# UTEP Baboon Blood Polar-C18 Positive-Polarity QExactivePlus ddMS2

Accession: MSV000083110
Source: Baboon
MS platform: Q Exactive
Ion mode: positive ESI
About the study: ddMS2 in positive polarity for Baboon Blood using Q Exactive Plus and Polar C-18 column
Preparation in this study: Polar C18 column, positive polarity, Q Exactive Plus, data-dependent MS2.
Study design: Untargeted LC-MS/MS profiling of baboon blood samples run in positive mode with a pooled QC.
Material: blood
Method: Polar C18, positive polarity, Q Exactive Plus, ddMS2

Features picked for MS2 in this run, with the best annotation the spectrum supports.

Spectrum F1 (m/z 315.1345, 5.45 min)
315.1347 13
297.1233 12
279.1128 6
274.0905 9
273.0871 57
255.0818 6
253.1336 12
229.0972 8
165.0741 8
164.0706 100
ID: C17H19N2O4+; most likely C17H18N2O4 as [M+H]+. No structure assigned. (p = 0.81)

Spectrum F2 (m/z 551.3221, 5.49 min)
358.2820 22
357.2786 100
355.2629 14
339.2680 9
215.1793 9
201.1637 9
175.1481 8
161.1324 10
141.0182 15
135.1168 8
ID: Peaks explained: 357.2786 C24H37O2+, 355.2629 C24H35O2+, 141.0182 C6H5O4+. Composition C30H47O9+; not identified further. Likely class: Steroids and steroid derivatives. (p = 1.00)

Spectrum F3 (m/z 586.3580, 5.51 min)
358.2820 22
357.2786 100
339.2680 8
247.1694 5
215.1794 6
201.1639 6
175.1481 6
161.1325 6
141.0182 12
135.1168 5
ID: Fragments: 357.2786 C24H37O2+, 215.1794 C16H23+, 141.0182 C6H5O4+. C30H52NO10+; most likely C30H48O10 as [M+NH4]+. No structure assigned. Likely class: Steroids and steroid derivatives. (p = 0.99).
Ranked candidates for C30H48O10 [M+NH4]+: CC(CCC(=O)O)C1CCC2C3C(O)CC4CC(OC5OC(C(=O)O)C(O)C(O)C5O)CCC4(C)C3CCC12C 14%; chenodeoxycholoyl-24-O-(beta-glucuronate), CC(CCC(=O)OC1OC(C(=O)O)C(O)C(O)C1O)C1CCC2C3C(O)CC4CC(O)CCC4(C)C3CCC12C 11%; hyodeoxycholate 6-O-(beta-glucuronate), CC(CCC(=O)O)C1CCC2C3CC(OC4OC(C(=O)O)C(O)C(O)C4O)C4CC(O)CCC4(C)C3CCC12C 6%; deoxycholic acid 3-glucuronide, CC(CCC(=O)O)C1CCC2C3CCC4CC(OC5OC(C(=O)O)C(O)C(O)C5O)CCC4(C)C3CC(O)C12C 5%; something else 64%

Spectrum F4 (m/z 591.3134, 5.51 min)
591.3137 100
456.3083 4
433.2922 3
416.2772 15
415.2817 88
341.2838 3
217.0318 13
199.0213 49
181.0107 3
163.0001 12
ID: C30H48NaO10+; most likely C30H48O10 as [M+Na]+. No structure assigned. Likely class: Steroids and steroid derivatives. (p = 0.96).
Ranked candidates for C30H48O10 [M+Na]+: chenodeoxycholoyl-24-O-(beta-glucuronate), CC(CCC(=O)OC1OC(C(=O)O)C(O)C(O)C1O)C1CCC2C3C(O)CC4CC(O)CCC4(C)C3CCC12C 18%; hyodeoxycholate 6-O-(beta-glucuronate), CC(CCC(=O)O)C1CCC2C3CC(OC4OC(C(=O)O)C(O)C(O)C4O)C4CC(O)CCC4(C)C3CCC12C 10%; CC(CCC(=O)O)C1CCC2C3C(O)CC4CC(OC5OC(C(=O)O)C(O)C(O)C5O)CCC4(C)C3CCC12C 7%; deoxycholoyl-24-O-(beta-glucuronate), CC(CCC(=O)OC1OC(C(=O)O)C(O)C(O)C1O)C1CCC2C3CCC4CC(O)CCC4(C)C3CC(O)C12C 7%; something else 58%

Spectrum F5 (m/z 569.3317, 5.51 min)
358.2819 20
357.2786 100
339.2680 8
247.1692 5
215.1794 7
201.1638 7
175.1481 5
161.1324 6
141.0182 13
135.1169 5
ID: [M+H]+, C30H48O10, CC(CCC(=O)O)C1CCC2C3C(O)CC4CC(OC5OC(C(=O)O)C(O)C(O)C5O)CCC4(C)C3CCC12C, 23-carboxy-7-hydroxy-24-norcholan-3-yl b-D-glucopyranosiduronic acid [level 2] The isomer CC(CCC(=O)O)C1CCC2C3CCC4CC(OC5OC(C(=O)O)C(O)C(O)C5O)CCC4(C)C3CC(O)C12C fits about as well.

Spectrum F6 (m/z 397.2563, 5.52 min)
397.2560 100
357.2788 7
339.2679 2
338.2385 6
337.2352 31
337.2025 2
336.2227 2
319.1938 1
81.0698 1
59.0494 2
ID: Fragments: 337.2352 C18H34NaO4+, 59.0494 C3H7O+. C20H38NaO6+; most likely C20H38O6 as [M+Na]+. No structure assigned. (p = 0.91)

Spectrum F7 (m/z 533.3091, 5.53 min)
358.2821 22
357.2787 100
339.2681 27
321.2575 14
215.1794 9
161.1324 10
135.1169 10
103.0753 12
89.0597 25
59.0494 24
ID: Main product ions: 357.2787 C24H37O2+, 339.2681 C24H35O+, 321.2575 C24H33+, 135.1169 C10H15+, 103.0753 C5H11O2+, 59.0494 C3H7O+. Composition C30H45O8+; not identified further. (p = 1.00)

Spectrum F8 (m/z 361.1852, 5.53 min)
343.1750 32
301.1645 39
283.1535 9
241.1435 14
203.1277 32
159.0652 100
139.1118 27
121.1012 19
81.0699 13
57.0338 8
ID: Fragments: 301.1645 C15H25O6+, 203.1277 C10H19O4+, 159.0652 C7H11O4+. Composition C17H29O8+; not identified further. Likely class: Glycerolipids. (p = 1.00)

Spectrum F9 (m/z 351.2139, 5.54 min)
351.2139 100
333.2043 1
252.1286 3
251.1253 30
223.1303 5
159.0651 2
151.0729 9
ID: Main product ions: 251.1253 C12H20NaO4+, 223.1303 C11H20NaO3+, 159.0651 C7H11O4+, 151.0729 C7H12NaO2+. C18H32NaO5+; most likely C18H32O5 as [M+Na]+. No structure assigned. (p = 0.98)

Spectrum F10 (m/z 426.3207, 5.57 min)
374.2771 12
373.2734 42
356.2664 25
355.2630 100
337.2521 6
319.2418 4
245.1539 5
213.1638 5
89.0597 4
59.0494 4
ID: Assigned ions: 373.2734 C24H37O3+, 355.2630 C24H35O2+, 337.2521 C24H33O+, 213.1638 C16H21+. [M+NH4]+, C24H40O5, C1CC2C3C(O)CC4CC(O)CCC4(C)C3CC(O)C2(C)C1C(C)CCC(=O)O, cholic acid [level 2]. Compound class: Lipids and lipid-like molecules > Steroids and steroid derivatives.

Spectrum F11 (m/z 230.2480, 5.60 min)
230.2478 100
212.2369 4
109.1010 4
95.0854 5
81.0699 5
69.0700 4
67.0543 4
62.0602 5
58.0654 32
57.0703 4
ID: Assigned ions: 95.0854 C7H11+, 62.0602 C2H8NO+, 58.0654 C3H8N+. Composition C14H32NO+; not identified further. (p = 1.00)

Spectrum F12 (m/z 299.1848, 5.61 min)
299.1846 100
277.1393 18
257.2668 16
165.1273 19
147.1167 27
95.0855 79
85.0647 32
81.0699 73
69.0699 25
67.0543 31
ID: Composition C16H27O5+; not identified further. (p = 0.93)

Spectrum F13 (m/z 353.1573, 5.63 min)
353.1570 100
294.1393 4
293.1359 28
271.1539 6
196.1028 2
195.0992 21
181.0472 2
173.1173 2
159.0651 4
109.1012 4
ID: Fragment formulas: 293.1359 C14H22NaO5+, 271.1539 C14H23O5+, 195.0992 C9H16NaO3+, 173.1173 C9H17O3+, 159.0651 C7H11O4+, 109.1012 C8H13+. C16H26NaO7+; most likely C16H26O7 as [M+Na]+. No structure assigned. Likely class: Glycerolipids. (p = 0.99)

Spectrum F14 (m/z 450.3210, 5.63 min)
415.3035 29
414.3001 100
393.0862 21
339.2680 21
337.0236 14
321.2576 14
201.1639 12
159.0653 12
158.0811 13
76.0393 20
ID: Fragments: 414.3001 C26H40NO3+, 339.2680 C24H35O+. Tentative: Glycoursodeoxycholic acid (C26H43NO5, [M+H]+), CC(CCC(=O)NCC(=O)O)C1CCC2C3C(O)CC4CC(O)CCC4(C)C3CCC12C, or a close isomer. The spectrum does not separate it from glycodeoxycholic acid (CC(CCC(=O)NCC(=O)O)C1CCC2C3CCC4CC(O)CCC4(C)C3CC(O)C12C). (Steroids and steroid derivatives)

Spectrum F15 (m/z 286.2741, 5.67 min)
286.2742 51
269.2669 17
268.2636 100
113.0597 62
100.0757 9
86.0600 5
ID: Peaks explained: 268.2636 C17H34NO+, 113.0597 C6H9O2+, 100.0757 C5H10NO+, 86.0600 C4H8NO+. C17H36NO2+; most likely C17H35NO2 as [M+H]+. No structure assigned. (p = 0.93)

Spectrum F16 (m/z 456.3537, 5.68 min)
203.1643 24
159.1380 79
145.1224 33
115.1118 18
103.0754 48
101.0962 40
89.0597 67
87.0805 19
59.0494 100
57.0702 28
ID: Peaks explained: 159.1380 C9H19O2+, 145.1224 C8H17O2+, 103.0754 C5H11O2+, 101.0962 C6H13O+, 89.0597 C4H9O2+, 59.0494 C3H7O+. C22H50NO8+; most likely C22H46O8 as [M+NH4]+. No structure assigned. Likely class: Organooxygen compounds. (p = 0.97)

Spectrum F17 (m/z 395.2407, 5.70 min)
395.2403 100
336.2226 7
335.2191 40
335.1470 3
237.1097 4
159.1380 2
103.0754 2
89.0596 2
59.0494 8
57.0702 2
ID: Assigned ions: 335.2191 C18H32NaO4+, 237.1097 C11H18NaO4+, 159.1380 C9H19O2+, 103.0754 C5H11O2+, 89.0596 C4H9O2+, 59.0494 C3H7O+. C20H36NaO6+; most likely C20H36O6 as [M+Na]+. No structure assigned. (p = 0.97)

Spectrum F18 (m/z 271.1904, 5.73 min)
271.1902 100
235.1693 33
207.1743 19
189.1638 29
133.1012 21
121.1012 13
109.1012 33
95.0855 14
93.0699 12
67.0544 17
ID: Fragments: 235.1693 C15H23O2+, 189.1638 C14H21+, 109.1012 C8H13+. Composition C15H27O4+; not identified further. (p = 1.00)

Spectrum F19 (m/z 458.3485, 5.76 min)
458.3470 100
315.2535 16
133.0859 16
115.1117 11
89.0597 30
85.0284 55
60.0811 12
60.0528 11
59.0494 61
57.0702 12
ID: Fragment formulas: 315.2535 C18H35O4+, 85.0284 C4H5O2+, 59.0494 C3H7O+, 57.0702 C4H9+. CAR 18:1;O2, C25H47NO6, [M+H]+; acylcarnitine by its class-specific fragments. Only the carbons, unsaturation and extra oxygens of the chain are known.

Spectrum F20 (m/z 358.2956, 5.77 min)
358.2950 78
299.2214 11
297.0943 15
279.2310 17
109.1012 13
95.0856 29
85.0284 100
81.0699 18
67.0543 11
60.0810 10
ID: Main product ions: 95.0856 C7H11+, 85.0284 C4H5O2+. Level 3: CAR 13:0 | C20H39NO4 | [M+H]+.
